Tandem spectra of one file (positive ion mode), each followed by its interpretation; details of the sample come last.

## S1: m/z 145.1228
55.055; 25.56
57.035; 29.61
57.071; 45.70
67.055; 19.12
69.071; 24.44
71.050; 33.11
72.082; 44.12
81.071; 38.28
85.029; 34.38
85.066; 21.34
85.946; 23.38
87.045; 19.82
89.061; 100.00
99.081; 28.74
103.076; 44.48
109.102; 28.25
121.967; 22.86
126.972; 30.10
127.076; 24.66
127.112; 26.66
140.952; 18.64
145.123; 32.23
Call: C8H17O2+; most likely C8H16O2 as [M+H]+. No structure assigned. Elutes at 5.2 min.
Chance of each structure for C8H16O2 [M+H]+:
octanoate, CCCCCCCC(=O)O (0.08)
6-Methylheptanoic acid, CC(C)CCCCC(=O)O (0.03)
5-Methylheptanoic acid, CCC(C)CCCC(=O)O (0.03)
not listed (0.86)
Annotated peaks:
145.123: C8H17O2+ (precursor)
127.112: C8H15O+ (H2O lost)
109.102: C8H13+ (2 H2O lost)
103.076: C5H11O2+ (C3H6 lost)
99.081: C6H11O+ (C2H6O lost)
87.045: C4H7O2+ (C4H10 lost)
85.066: C5H9O+ (C3H8O lost)
81.071: C6H9+ (C2H8O2 lost)
71.050: C4H7O+ (C4H10O lost)
69.071: C5H9+ (C3H8O2 lost)
67.055: C5H7+ (C3H10O2 lost)
57.071: C4H9+ (C4H8O2 lost)
57.035: C3H5O+ (C5H12O lost)
55.055: C4H7+ (C4H10O2 lost)

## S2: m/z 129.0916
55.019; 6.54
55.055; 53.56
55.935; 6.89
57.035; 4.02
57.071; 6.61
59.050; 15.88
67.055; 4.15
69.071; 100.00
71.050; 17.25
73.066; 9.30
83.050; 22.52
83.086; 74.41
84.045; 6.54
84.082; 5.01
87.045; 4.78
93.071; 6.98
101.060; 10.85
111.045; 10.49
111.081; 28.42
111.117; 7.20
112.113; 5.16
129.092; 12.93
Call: C7H13O2+; most likely C7H12O2 as [M+H]+. No structure assigned. Elutes at 5.2 min.
Annotated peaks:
129.092: C7H13O2+ (precursor)
111.081: C7H11O+ (H2O lost)
101.060: C5H9O2+ (C2H4 lost)
93.071: C7H9+ (2 H2O lost)
87.045: C4H7O2+ (C3H6 lost)
83.086: C6H11+ (CH2O2 lost)
83.050: C5H7O+ (C2H6O lost)
73.066: C4H9O+ (C3H4O lost)
71.050: C4H7O+ (C3H6O lost)
69.071: C5H9+ (C2H4O2 lost)
67.055: C5H7+ (C2H6O2 lost)
59.050: C3H7O+ (C4H6O lost)
57.071: C4H9+ (C3H4O2 lost)
57.035: C3H5O+ (C4H8O lost)
55.055: C4H7+ (C3H6O2 lost)
55.019: C3H3O+ (C4H10O lost)

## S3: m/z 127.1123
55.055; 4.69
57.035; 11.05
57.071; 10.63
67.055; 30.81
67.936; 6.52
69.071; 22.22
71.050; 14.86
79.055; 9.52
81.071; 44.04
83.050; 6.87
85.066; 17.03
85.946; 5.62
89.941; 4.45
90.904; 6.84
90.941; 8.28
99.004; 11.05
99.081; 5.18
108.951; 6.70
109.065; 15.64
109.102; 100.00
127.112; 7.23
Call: Composition C8H15O+; not identified further. Elutes at 5.2 min.
Annotated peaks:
127.112: C8H15O+ (precursor)
109.102: C8H13+ (H2O lost)
99.081: C6H11O+ (C2H4 lost)
85.066: C5H9O+ (C3H6 lost)
83.050: C5H7O+ (C3H8 lost)
81.071: C6H9+ (C2H6O lost)
79.055: C6H7+ (C2H8O lost)
71.050: C4H7O+ (C4H8 lost)
69.071: C5H9+ (C3H6O lost)
67.055: C5H7+ (C3H8O lost)
57.071: C4H9+ (C4H6O lost)
57.035: C3H5O+ (C5H10 lost)
55.055: C4H7+ (C4H8O lost)

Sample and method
Source: Mus musculus
Acquired on: Q-Exactive
Study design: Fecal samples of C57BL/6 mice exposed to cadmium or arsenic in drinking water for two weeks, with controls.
Sample: method: nanoLC Q-Exactive positive DDA; medium: drinking water; material: feces; time: 2 weeks exposure; strain: C57BL/6
Study: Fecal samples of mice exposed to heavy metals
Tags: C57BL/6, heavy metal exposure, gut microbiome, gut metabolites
